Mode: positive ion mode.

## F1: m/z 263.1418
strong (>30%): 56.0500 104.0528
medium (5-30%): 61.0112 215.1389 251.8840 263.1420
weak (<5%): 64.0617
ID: C11H23N2O3S+; most likely C11H22N2O3S as [M+H]+. No structure assigned. Class: Carboxylic acids and derivatives. tR 106 s.
Peak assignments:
- 56.0500 C3H6N+
- 61.0112 C2H5S+
- 104.0528 C4H10NS+
- 215.1389 C10H19N2O3+
- 263.1420 precursor
Ranked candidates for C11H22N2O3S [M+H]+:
- methionylisoleucine, CCC(C)C(NC(=O)C(N)CCSC)C(=O)O, p=30%
- Met-Leu, CSCCC(N)C(=O)NC(CC(C)C)C(=O)O, p=17%
- other, p=53%

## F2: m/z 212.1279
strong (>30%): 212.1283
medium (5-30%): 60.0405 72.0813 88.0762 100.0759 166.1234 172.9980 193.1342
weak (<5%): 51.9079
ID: Ion formula C11H18NO3+; adduct and structure open. tR 120 s.
Peak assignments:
- 72.0813 C4H10N+
- 88.0762 C4H10NO+
- 100.0759 C5H10NO+
- 166.1234 C10H16NO+
- 212.1283 precursor

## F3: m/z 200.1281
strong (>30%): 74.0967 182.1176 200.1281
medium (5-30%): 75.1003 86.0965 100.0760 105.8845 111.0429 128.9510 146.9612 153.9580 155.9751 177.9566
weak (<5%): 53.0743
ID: Ion formula C10H18NO3+; adduct and structure open. tR 112 s.
Peak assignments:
- 74.0967 C4H12N+
- 86.0965 C5H12N+
- 100.0760 C5H10NO+
- 182.1176 C10H16NO2+
- 200.1281 precursor

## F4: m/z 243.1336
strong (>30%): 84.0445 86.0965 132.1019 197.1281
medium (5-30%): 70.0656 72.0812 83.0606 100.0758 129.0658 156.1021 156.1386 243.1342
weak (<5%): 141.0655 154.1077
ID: Ion formula C11H19N2O4+; adduct and structure open. Class: Carboxylic acids and derivatives. tR 38 s.
Peak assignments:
- 70.0656 C4H8N+
- 72.0812 C4H10N+
- 83.0606 C4H7N2+
- 84.0445 C4H6NO+
- 86.0965 C5H12N+
- 100.0758 C5H10NO+
- 129.0658 C5H9N2O2+
- 132.1019 C6H14NO2+
- 141.0655 C6H9N2O2+
- 156.1021 C8H14NO2+
- 156.1386 C9H18NO+
- 197.1281 C10H17N2O2+
- 243.1342 precursor

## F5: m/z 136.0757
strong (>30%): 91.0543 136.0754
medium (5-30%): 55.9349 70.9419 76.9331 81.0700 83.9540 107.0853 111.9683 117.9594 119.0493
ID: Ion formula C8H10NO+; adduct and structure open. tR 115 s.
Peak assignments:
- 81.0700 C6H9+
- 91.0543 C7H7+
- 119.0493 C8H7O+
- 136.0754 precursor

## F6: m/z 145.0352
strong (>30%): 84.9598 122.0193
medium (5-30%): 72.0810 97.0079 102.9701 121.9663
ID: Not annotated. tR 110 s.

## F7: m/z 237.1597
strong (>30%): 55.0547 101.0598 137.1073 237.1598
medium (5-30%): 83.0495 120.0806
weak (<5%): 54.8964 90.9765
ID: Ion formula C13H21N2O2+; adduct and structure open. tR 81 s.
Peak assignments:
- 55.0547 C4H7+
- 83.0495 C5H7O+
- 101.0598 C5H9O2+
- 120.0806 C8H10N+
- 137.1073 C8H13N2+
- 237.1598 precursor

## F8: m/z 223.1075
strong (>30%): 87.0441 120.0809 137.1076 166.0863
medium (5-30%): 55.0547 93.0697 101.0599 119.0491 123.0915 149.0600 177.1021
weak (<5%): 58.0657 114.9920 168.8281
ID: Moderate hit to Glycyl-L-phenylalanine, C(N)C(=O)NC(Cc1ccccc1)C(=O)O; C11H14N2O3 as [M+H]+. The formula is firmer than the structure. (Carboxylic acids and derivatives). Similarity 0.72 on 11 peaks. tR 53 s.
Peak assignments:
- 55.0547 C4H7+
- 58.0657 C3H8N+
- 87.0441 C4H7O2+
- 93.0697 C7H9+
- 101.0599 C5H9O2+
- 119.0491 C8H7O+
- 120.0809 C8H10N+
- 149.0600 C9H9O2+
- 166.0863 C9H12NO2+
- 177.1021 C10H13N2O+

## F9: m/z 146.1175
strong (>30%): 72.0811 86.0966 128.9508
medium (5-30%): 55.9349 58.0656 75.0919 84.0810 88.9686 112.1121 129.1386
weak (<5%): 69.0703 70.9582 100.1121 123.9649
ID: Ion formula C7H16NO2+; adduct and structure open. tR 45 s.
Peak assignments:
- 58.0656 C3H8N+
- 72.0811 C4H10N+
- 84.0810 C5H10N+
- 86.0966 C5H12N+

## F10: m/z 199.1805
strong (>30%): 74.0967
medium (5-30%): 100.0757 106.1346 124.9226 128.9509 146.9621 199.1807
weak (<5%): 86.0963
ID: C11H23N2O+; most likely C11H22N2O as [M+H]+. No structure assigned. Class: Organic carbonic acids and derivatives. tR 73 s.
Peak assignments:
- 74.0967 C4H12N+
- 86.0963 C5H12N+
- 100.0757 C5H10NO+
- 199.1807 precursor
Ranked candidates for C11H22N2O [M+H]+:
- 3-cyclohexyl-1,1-diethylurea, CCN(CC)C(=O)NC1CCCCC1, p=18%
- other, p=82%

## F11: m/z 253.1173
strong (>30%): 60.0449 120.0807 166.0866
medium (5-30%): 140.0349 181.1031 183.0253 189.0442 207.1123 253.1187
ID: Ser-phe, NC(CO)C(=O)NC(Cc1ccccc1)C(=O)O or a close isomer (C12H16N2O4, [M+H]+). Class: Carboxylic acids and derivatives. tR 44 s.
Peak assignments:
- 60.0449 C2H6NO+
- 120.0807 C8H10N+
- 140.0349 C6H6NO3+
- 166.0866 C9H12NO2+
- 207.1123 C11H15N2O2+
- 253.1187 precursor
Ranked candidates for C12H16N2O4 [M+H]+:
- Ser-phe, NC(CO)C(=O)NC(Cc1ccccc1)C(=O)O, p=92%
- other, p=8%

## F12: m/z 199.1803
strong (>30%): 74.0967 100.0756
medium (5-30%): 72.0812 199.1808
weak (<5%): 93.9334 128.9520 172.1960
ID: C11H23N2O+; most likely C11H22N2O as [M+H]+. No structure assigned. Class: Organic carbonic acids and derivatives. tR 103 s.
Peak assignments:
- 72.0812 C4H10N+
- 74.0967 C4H12N+
- 100.0756 C5H10NO+
- 199.1808 precursor
Ranked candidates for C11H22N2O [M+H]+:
- 3-cyclohexyl-1,1-diethylurea, CCN(CC)C(=O)NC1CCCCC1, p=20%
- other, p=80%

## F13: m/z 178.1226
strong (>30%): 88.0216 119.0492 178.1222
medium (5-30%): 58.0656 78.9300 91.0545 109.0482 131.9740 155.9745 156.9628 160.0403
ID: Ion formula C11H16NO+; adduct and structure open. tR 106 s.
Peak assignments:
- 58.0656 C3H8N+
- 91.0545 C7H7+
- 119.0492 C8H7O+
- 178.1222 precursor
Ranked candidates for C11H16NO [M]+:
- trimethyl(phenacyl)azanium, C[N+](C)(C)CC(=O)c1ccccc1, p=23%
- (3-formylphenyl)methyl-trimethylazanium, C[N+](C)(C)Cc1cccc(C=O)c1, p=18%
- (2-formylphenyl)methyl-trimethylazanium, C[N+](C)(C)Cc1ccccc1C=O, p=17%
- (4-formylphenyl)methyl-trimethylazanium, C[N+](C)(C)Cc1ccc(C=O)cc1, p=4%
- other, p=38%

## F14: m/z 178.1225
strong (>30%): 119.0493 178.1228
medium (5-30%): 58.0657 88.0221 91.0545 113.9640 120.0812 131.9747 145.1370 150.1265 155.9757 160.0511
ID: Ion formula C11H16NO+; adduct and structure open. tR 53 s.
Peak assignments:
- 58.0657 C3H8N+
- 91.0545 C7H7+
- 119.0493 C8H7O+
- 120.0812 C8H10N+
- 178.1228 precursor
Ranked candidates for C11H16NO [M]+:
- (2-formylphenyl)methyl-trimethylazanium, C[N+](C)(C)Cc1ccccc1C=O, p=38%
- trimethyl(phenacyl)azanium, C[N+](C)(C)CC(=O)c1ccccc1, p=17%
- (3-formylphenyl)methyl-trimethylazanium, C[N+](C)(C)Cc1cccc(C=O)c1, p=5%
- (4-formylphenyl)methyl-trimethylazanium, C[N+](C)(C)Cc1ccc(C=O)cc1, p=5%
- trimethyl-(4-methylbenzoyl)azanium, Cc1ccc(C(=O)[N+](C)(C)C)cc1, p=4%
- other, p=31%

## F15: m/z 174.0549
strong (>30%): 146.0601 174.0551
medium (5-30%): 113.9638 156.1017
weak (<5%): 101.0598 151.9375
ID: C10H8NO2+; most likely C10H7NO2 as [M+H]+. No structure assigned. tR 71 s.
Peak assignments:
- 146.0601 C9H8NO+
- 174.0551 precursor
Ranked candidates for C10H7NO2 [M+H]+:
- 2-quinolinecarboxylic acid, O=C(O)c1ccc2ccccc2n1, p=47%
- other, p=53%

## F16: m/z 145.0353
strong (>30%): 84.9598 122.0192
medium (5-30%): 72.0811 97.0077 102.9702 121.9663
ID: No confident match or formula. tR 79 s.

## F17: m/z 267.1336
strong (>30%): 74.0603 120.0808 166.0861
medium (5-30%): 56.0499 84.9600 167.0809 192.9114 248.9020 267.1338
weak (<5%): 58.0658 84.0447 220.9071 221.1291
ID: C13H19N2O4+; most likely C13H18N2O4 as [M+H]+. No structure assigned. Class: Carboxylic acids and derivatives. tR 56 s.
Peak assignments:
- 56.0499 C3H6N+
- 74.0603 C3H8NO+
- 120.0808 C8H10N+
- 166.0861 C9H12NO2+
- 167.0809 C8H11N2O2+
- 267.1338 precursor
Ranked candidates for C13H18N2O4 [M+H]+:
- H-Thr-Phe-OH, CC(O)C(N)C(=O)NC(Cc1ccccc1)C(=O)O, p=21%
- other, p=79%

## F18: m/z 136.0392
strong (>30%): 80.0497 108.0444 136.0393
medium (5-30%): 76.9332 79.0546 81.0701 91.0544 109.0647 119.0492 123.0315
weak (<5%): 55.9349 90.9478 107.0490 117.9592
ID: [M+H-H2O]+ of C7H7NO3: 5-Aminosalicylic acid, Nc1ccc(O)c(C(=O)O)c1. Class: Benzene and substituted derivatives. tR 42 s.
Peak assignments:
- 80.0497 C5H6N+
- 108.0444 C6H6NO+
- 123.0315 C6H5NO2+•
- 136.0393 precursor
Ranked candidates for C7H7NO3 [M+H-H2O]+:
- 5-Aminosalicylic acid, Nc1ccc(O)c(C(=O)O)c1, p=90%
- other, p=10%

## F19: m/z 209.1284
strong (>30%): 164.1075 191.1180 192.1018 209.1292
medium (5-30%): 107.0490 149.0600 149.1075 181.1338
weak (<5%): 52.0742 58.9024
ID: Ion formula C11H17N2O2+; adduct and structure open. tR 54 s.
Peak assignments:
- 107.0490 C7H7O+
- 149.0600 C9H9O2+
- 149.1075 C9H13N2+
- 164.1075 C10H14NO+
- 181.1338 C10H17N2O+
- 191.1180 C11H15N2O+
- 192.1018 C11H14NO2+
- 209.1292 precursor

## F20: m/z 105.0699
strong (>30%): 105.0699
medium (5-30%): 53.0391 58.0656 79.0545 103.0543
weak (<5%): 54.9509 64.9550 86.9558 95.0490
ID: Ion formula C8H9+; adduct and structure open. tR 40 s.
Peak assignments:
- 53.0391 C4H5+
- 79.0545 C6H7+
- 105.0699 precursor

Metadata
Organism: Rattus norvegicus
Mass spectrometer: Q Exactive
Preparation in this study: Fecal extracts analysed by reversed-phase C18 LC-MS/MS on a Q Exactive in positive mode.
This injection: treatment: prebiotic diet; material: feces; setting: chronic disruption of rhythms
Title: ONR Primary - Rat - fecal
Accession: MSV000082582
